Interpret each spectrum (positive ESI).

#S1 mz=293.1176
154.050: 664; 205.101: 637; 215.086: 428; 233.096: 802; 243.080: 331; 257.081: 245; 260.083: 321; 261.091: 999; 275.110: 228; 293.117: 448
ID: Ion C19H17O3+, likely [M+H]+ of C19H16O3; structure open. Confidence 0.95. Retention time: 4.3 min.
Peak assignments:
- 205.101 C16H13+ loss of C3H4O3
- 215.086 C17H11+ loss of C2H6O3
- 233.096 C17H13O+ loss of C2H4O2
- 243.080 C18H11O+ loss of CH6O2
- 260.083 C18H12O2+•
- 261.091 C18H13O2+ loss of CH4O
- 293.117 C19H17O3+ (precursor)

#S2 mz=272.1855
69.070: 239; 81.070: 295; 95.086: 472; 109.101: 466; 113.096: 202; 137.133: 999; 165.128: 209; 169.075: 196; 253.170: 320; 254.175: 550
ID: The ion is C14H26NO4+. Confidence 0.99. Retention time: 4.3 min.
Peak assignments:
- 69.070 C5H9+
- 81.070 C6H9+ loss of C8H17NO4
- 95.086 C7H11+ loss of C7H15NO4
- 109.101 C8H13+ loss of C6H13NO4
- 113.096 C7H13O+ loss of C7H13NO3
- 137.133 C10H17+ loss of C4H9NO4
- 165.128 C11H17O+ loss of C3H9NO3
- 254.175 C14H24NO3+ loss of H2O

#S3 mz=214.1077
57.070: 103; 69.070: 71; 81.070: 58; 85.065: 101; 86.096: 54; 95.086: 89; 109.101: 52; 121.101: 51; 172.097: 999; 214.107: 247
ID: Ion C10H16NO4+, likely [M+H]+ of C10H15NO4; structure open. Confidence 0.95. Retention time: 4.4 min.
Peak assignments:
- 57.070 C4H9+ loss of C6H7NO4
- 69.070 C5H9+ loss of C5H7NO4
- 81.070 C6H9+ loss of C4H7NO4
- 85.065 C5H9O+ loss of C5H7NO3
- 86.096 C5H12N+ loss of C5H4O4
- 95.086 C7H11+ loss of C3H5NO4
- 109.101 C8H13+ loss of C2H3NO4
- 172.097 C8H14NO3+ loss of C2H2O
- 214.107 C10H16NO4+ (precursor)

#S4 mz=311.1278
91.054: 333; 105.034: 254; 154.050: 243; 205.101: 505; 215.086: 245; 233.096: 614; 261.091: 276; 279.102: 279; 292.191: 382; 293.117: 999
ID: The ion is C19H19O4+. Confidence 1.00. Retention time: 4.4 min.
Peak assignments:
- 91.054 C7H7+
- 105.034 C7H5O+
- 205.101 C16H13+ loss of C3H6O4
- 215.086 C17H11+ loss of C2H8O4
- 233.096 C17H13O+ loss of C2H6O3
- 261.091 C18H13O2+ loss of CH6O2
- 279.102 C18H15O3+ loss of CH4O
- 293.117 C19H17O3+ loss of H2O

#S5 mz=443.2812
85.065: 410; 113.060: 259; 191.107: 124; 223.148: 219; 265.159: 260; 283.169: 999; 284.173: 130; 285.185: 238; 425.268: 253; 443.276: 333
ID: The ion is C27H39O5+. Likely class: Steroids and steroid derivatives. Confidence 1.00. Retention time: 4.4 min.
Peak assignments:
- 85.065 C5H9O+
- 113.060 C6H9O2+
- 191.107 C12H15O2+
- 223.148 C17H19+
- 265.159 C19H21O+ loss of C8H18O4
- 283.169 C19H23O2+ loss of C8H16O3
- 285.185 C19H25O2+ loss of C8H14O3
- 425.268 C27H37O4+ loss of H2O
- 443.276 C27H39O5+ (precursor)

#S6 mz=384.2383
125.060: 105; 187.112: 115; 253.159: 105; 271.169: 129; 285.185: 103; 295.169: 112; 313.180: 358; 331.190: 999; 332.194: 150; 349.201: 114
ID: Ion C20H34NO6+, likely [M+NH4]+ of C20H30O6; structure open. Confidence 0.99. Retention time: 4.4 min.
Peak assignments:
- 125.060 C7H9O2+
- 187.112 C13H15O+ loss of C7H19NO5
- 253.159 C18H21O+ loss of C2H13NO5
- 271.169 C18H23O2+ loss of C2H11NO4
- 285.185 C19H25O2+ loss of CH9NO4
- 295.169 C20H23O2+ loss of H11NO4
- 313.180 C20H25O3+ loss of H9NO3
- 331.190 C20H27O4+ loss of 2 H2O + NH3
- 349.201 C20H29O5+ loss of H2O + NH3

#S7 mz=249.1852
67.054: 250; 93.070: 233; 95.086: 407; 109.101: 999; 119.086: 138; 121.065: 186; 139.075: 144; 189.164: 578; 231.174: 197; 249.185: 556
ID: The ion is C16H25O2+. Confidence 1.00. Retention time: 4.4 min.
Peak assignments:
- 67.054 C5H7+ loss of C11H18O2
- 93.070 C7H9+ loss of C9H16O2
- 95.086 C7H11+ loss of C9H14O2
- 109.101 C8H13+ loss of C8H12O2
- 119.086 C9H11+ loss of C7H14O2
- 121.065 C8H9O+ loss of C8H16O
- 139.075 C8H11O2+ loss of C8H14
- 189.164 C14H21+ loss of C2H4O2
- 231.174 C16H23O+ loss of H2O
- 249.185 C16H25O2+ (precursor)

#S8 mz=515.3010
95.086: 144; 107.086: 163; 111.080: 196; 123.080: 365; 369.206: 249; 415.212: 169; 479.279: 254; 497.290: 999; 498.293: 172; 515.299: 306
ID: The ion is C30H43O7+. Confidence 1.00. Retention time: 4.4 min.
Peak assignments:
- 95.086 C7H11+
- 107.086 C8H11+
- 111.080 C7H11O+
- 123.080 C8H11O+
- 369.206 C23H29O4+ loss of C7H14O3
- 415.212 C24H31O6+ loss of C6H12O
- 479.279 C30H39O5+ loss of 2 H2O
- 497.290 C30H41O6+ loss of H2O
- 515.299 C30H43O7+ (precursor)

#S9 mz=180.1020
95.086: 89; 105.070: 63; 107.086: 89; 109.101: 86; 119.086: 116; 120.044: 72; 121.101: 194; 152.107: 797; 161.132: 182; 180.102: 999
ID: Ion C10H14NO2+, likely [M+H]+ of C10H13NO2; structure open. Confidence 0.90. Retention time: 4.4 min.
Chance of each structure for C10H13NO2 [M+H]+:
- 0.48 fusaric acid, CCCCc1ccc(C(=O)O)nc1
- 0.52 not listed
Peak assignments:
- 95.086 C7H11+ loss of C3H3NO2
- 105.070 C8H9+ loss of C2H5NO2
- 107.086 C8H11+ loss of C2H3NO2
- 109.101 C8H13+ loss of C2HNO2
- 119.086 C9H11+ loss of CH3NO2
- 120.044 C7H6NO+ loss of C3H8O
- 152.107 C9H14NO+ loss of CO
- 180.102 C10H14NO2+ (precursor)

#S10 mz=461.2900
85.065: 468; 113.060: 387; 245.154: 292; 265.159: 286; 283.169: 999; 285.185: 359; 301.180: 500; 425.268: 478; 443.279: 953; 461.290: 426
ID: The ion is C27H41O6+. Confidence 1.00. Retention time: 4.5 min.
Peak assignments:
- 85.065 C5H9O+
- 113.060 C6H9O2+
- 245.154 C16H21O2+
- 283.169 C19H23O2+ loss of C8H18O4
- 285.185 C19H25O2+ loss of C8H16O4
- 301.180 C19H25O3+ loss of C8H16O3
- 425.268 C27H37O4+ loss of 2 H2O
- 443.279 C27H39O5+ loss of H2O
- 461.290 C27H41O6+ (precursor)

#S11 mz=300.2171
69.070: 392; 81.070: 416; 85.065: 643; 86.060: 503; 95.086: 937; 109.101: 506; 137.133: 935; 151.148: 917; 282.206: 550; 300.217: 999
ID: The ion is C16H30NO4+. Confidence 0.99. Retention time: 4.5 min.
Peak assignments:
- 69.070 C5H9+
- 81.070 C6H9+
- 85.065 C5H9O+
- 86.060 C4H8NO+
- 95.086 C7H11+
- 109.101 C8H13+ loss of C8H17NO4
- 137.133 C10H17+ loss of C6H13NO4
- 151.148 C11H19+ loss of C5H11NO4
- 282.206 C16H28NO3+ loss of H2O
- 300.217 C16H30NO4+ (precursor)

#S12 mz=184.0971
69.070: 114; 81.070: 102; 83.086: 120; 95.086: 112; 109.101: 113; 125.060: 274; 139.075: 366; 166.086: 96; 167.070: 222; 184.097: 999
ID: Ion C9H14NO3+, likely [M+H]+ of C9H13NO3; structure open. Confidence 0.88. Retention time: 4.5 min.
Chance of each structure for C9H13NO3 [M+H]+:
- 0.19 3-Aipta, CC(=O)C1=C(O)C(C(C)C)NC1=O
- 0.81 not listed
Peak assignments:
- 69.070 C5H9+ loss of C4H5NO3
- 81.070 C6H9+ loss of C3H5NO3
- 83.086 C6H11+ loss of C3H3NO3
- 95.086 C7H11+ loss of C2H3NO3
- 109.101 C8H13+ loss of CHNO3
- 125.060 C7H9O2+ loss of C2H5NO
- 139.075 C8H11O2+ loss of CH3NO
- 166.086 C9H12NO2+ loss of H2O
- 167.070 C9H11O3+ loss of NH3
- 184.097 C9H14NO3+ (precursor)

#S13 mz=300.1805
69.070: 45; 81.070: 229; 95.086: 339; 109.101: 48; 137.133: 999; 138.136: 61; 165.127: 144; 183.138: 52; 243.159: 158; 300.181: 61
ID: The ion is C15H26NO5+. Confidence 1.00. Retention time: 4.6 min.
Peak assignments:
- 69.070 C5H9+
- 81.070 C6H9+
- 95.086 C7H11+
- 109.101 C8H13+ loss of C7H13NO5
- 137.133 C10H17+ loss of C5H9NO5
- 165.127 C11H17O+ loss of C4H9NO4
- 183.138 C11H19O2+ loss of C4H7NO3
- 243.159 C13H23O4+ loss of C2H3NO
- 300.181 C15H26NO5+ (precursor)

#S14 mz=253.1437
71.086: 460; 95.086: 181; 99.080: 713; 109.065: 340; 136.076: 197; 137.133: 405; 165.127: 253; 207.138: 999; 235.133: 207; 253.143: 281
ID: The ion is C14H21O4+. Confidence 0.99. Retention time: 4.6 min.
Peak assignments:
- 71.086 C5H11+ loss of C9H10O4
- 95.086 C7H11+ loss of C7H10O4
- 99.080 C6H11O+ loss of C8H10O3
- 109.065 C7H9O+ loss of C7H12O3
- 137.133 C10H17+ loss of C4H4O4
- 165.127 C11H17O+ loss of C3H4O3
- 207.138 C13H19O2+ loss of CH2O2
- 235.133 C14H19O3+ loss of H2O
- 253.143 C14H21O4+ (precursor)

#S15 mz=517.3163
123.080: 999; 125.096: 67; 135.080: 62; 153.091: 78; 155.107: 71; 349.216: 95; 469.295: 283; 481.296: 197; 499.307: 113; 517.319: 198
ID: The ion is C30H45O7+. Confidence 0.98. Retention time: 4.6 min.
Peak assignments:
- 123.080 C8H11O+
- 125.096 C8H13O+
- 135.080 C9H11O+
- 153.091 C9H13O2+
- 155.107 C9H15O2+
- 469.295 C29H41O5+ loss of CH4O2
- 481.296 C30H41O5+ loss of 2 H2O
- 499.307 C30H43O6+ loss of H2O
- 517.319 C30H45O7+ (precursor)

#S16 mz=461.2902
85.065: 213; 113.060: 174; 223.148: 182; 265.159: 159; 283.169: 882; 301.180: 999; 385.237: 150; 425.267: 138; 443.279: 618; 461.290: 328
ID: The ion is C27H41O6+. Confidence 1.00. Retention time: 4.6 min.
Peak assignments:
- 85.065 C5H9O+
- 113.060 C6H9O2+
- 223.148 C17H19+
- 283.169 C19H23O2+ loss of C8H18O4
- 301.180 C19H25O3+ loss of C8H16O3
- 385.237 C24H33O4+ loss of C3H8O2
- 443.279 C27H39O5+ loss of H2O
- 461.290 C27H41O6+ (precursor)

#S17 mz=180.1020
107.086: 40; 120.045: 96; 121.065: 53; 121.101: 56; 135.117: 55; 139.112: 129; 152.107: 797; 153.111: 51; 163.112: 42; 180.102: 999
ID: Ion C10H14NO2+, likely [M+H]+ of C10H13NO2; structure open. Confidence 0.92. Retention time: 4.7 min.
Chance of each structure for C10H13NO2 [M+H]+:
- 0.48 fusaric acid, CCCCc1ccc(C(=O)O)nc1
- 0.52 not listed
Peak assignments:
- 107.086 C8H11+ loss of C2H3NO2
- 120.045 C7H6NO+ loss of C3H8O
- 121.065 C8H9O+ loss of C2H5NO
- 152.107 C9H14NO+ loss of CO
- 180.102 C10H14NO2+ (precursor)

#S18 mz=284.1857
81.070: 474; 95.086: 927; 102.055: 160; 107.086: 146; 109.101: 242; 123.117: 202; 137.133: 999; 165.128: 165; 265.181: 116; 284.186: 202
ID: The ion is C15H26NO4+. Confidence 0.99. Retention time: 4.7 min.
Peak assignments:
- 81.070 C6H9+
- 95.086 C7H11+ loss of C8H15NO4
- 102.055 C4H8NO2+ loss of C11H18O2
- 107.086 C8H11+ loss of C7H15NO4
- 109.101 C8H13+ loss of C7H13NO4
- 137.133 C10H17+ loss of C5H9NO4
- 165.128 C11H17O+ loss of C4H9NO3
- 284.186 C15H26NO4+ (precursor)

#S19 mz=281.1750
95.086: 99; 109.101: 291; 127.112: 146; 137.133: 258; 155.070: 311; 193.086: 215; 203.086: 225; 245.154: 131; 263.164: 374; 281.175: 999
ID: The ion is C16H25O4+. Confidence 1.00. Retention time: 4.7 min.
Peak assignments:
- 95.086 C7H11+ loss of C9H14O4
- 109.101 C8H13+ loss of C8H12O4
- 127.112 C8H15O+ loss of C8H10O3
- 137.133 C10H17+ loss of C6H8O4
- 155.070 C8H11O3+ loss of C8H14O
- 193.086 C11H13O3+ loss of C5H12O
- 245.154 C16H21O2+ loss of 2 H2O
- 263.164 C16H23O3+ loss of H2O
- 281.175 C16H25O4+ (precursor)

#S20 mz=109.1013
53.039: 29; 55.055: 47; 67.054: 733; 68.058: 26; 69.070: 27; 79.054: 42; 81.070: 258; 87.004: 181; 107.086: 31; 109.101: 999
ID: The ion is C8H13+. Confidence 1.00. Retention time: 4.7 min.
Peak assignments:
- 55.055 C4H7+ loss of C4H6
- 67.054 C5H7+ loss of C3H6
- 79.054 C6H7+ loss of C2H6
- 81.070 C6H9+ loss of C2H4
- 109.101 C8H13+ (precursor)

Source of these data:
Organism: Alternaria
Acquired on: Q Exactive
Study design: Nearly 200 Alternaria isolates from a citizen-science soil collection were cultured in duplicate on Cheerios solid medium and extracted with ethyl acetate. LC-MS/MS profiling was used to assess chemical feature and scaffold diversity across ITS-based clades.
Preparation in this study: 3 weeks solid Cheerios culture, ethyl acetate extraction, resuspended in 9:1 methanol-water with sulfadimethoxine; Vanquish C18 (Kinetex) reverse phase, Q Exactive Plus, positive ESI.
Time: 3 weeks
Material: fungal culture extract
Method: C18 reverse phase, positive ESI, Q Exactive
Extract: ethyl acetate
Title: Chemical and Genetic Fungal Diversity
